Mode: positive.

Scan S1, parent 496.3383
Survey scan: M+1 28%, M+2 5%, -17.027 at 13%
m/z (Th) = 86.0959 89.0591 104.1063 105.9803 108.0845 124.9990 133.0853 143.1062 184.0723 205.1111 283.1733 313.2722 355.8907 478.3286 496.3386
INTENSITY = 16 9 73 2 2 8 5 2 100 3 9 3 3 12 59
annotation = [C5H12N+] - [C5H14NO+] - - [C2H6O4P+] - - [C5H15NO4P+] - - - - - [precursor]
Call: Lipid: LPC 16:0 (C24H50NO7P, [M+H]+). RT 268 s. Collision energy 35.

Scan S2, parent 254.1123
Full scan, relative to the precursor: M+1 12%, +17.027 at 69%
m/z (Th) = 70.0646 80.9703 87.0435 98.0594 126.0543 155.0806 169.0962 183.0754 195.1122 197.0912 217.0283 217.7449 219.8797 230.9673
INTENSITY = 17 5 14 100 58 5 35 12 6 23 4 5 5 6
annotation = [C4H8N+ (C7H8N2O4 lost)] - [C4H7O2+ (C7H9N3O2 lost)] [C5H8NO+ (C6H8N2O3 lost)] [C6H8NO2+ (C5H8N2O2 lost)] [C7H11N2O2+ (C4H5NO2 lost)] [C8H13N2O2+ (C3H3NO2 lost)] [C8H11N2O3+ (C3H5NO lost)] [C10H15N2O2+ (CHNO2 lost)] [C9H13N2O3+ (C2H3NO lost)] - - - -
Call: Composition C11H16N3O4+; not identified further. Likely class: Carboxylic acids and derivatives. Confidence 0.99. RT 268 s. Collision energy 35.

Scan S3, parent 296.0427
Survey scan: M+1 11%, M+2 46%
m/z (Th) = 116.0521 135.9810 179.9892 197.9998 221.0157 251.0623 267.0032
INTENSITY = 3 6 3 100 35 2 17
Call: Unassigned. RT 268 s. Collision energy 35.

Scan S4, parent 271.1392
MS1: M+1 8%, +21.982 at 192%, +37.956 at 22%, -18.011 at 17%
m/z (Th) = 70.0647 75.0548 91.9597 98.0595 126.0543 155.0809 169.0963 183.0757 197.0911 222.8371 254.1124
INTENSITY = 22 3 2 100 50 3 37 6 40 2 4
annotation = [C4H8N+] - - [C5H8NO+ (C6H11N3O3 lost)] [C6H8NO2+ (C5H11N3O2 lost)] - [C8H13N2O2+ (C3H6N2O2 lost)] [C8H11N2O3+ (C3H8N2O lost)] [C9H13N2O3+ (C2H6N2O lost)] - -
Call: Ion C11H19N4O4+, likely [M+H]+ of C11H18N4O4; structure open. Likely class: Carboxylic acids and derivatives. Confidence 0.99. RT 269 s. Collision energy 35.
Structure candidates for C11H18N4O4 [M+H]+, most likely first: CC(NC(=O)C1CCCN1C=O)C(=O)NCC(N)=O (in silico): 15%; not listed: 85%

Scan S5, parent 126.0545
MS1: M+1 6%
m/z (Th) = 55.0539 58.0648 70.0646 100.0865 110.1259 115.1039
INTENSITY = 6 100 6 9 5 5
annotation = [C4H7+ (C2HNO2 lost)] - [C4H8N+ (C2O2 lost)] - - -
Call: Composition C6H8NO2+; not identified further. Confidence 0.99. RT 269 s. Collision energy 35.

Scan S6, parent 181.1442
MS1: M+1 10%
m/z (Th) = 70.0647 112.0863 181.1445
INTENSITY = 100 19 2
annotation = [C4H8N+ (C5H9N3 lost)] [C5H10N3+ (C4H7N lost)] [precursor]
Call: Composition C9H17N4+; not identified further. Confidence 0.98. RT 270 s. Collision energy 35.

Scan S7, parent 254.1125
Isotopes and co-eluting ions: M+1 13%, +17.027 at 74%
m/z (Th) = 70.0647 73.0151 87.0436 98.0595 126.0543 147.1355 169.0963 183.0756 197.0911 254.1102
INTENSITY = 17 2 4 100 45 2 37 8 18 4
annotation = [C4H8N+ (C7H8N2O4 lost)] - - [C5H8NO+ (C6H8N2O3 lost)] [C6H8NO2+ (C5H8N2O2 lost)] - [C8H13N2O2+ (C3H3NO2 lost)] [C8H11N2O3+ (C3H5NO lost)] [C9H13N2O3+ (C2H3NO lost)] [precursor]
Call: Composition C11H16N3O4+; not identified further. Likely class: Carboxylic acids and derivatives. Confidence 0.99. RT 271 s. Collision energy 35.

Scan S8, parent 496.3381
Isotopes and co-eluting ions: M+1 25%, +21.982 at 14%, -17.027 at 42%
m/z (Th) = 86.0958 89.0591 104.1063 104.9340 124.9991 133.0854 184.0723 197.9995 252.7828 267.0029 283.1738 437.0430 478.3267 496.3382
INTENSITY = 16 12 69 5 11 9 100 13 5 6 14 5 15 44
annotation = [C5H12N+] - [C5H14NO+] - [C2H6O4P+] - [C5H15NO4P+] - - - - - [C24H49NO6P+ (H2O lost)] [precursor]
Call: Lipid: LPC 16:0 (C24H50NO7P, [M+H]+). Branching and the place of the chain on the backbone are not determined. RT 271 s. Collision energy 35.

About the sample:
Source: Homo sapiens
Instrument: Obitrap ID-X Tribrid
Method: HILIC, positive ESI, metabolomics
Time: 2-10 days (fresh, pre-placement)
Decomposition stage: Fresh
Clinical group: deceased body donor
Material: tibial bone
Data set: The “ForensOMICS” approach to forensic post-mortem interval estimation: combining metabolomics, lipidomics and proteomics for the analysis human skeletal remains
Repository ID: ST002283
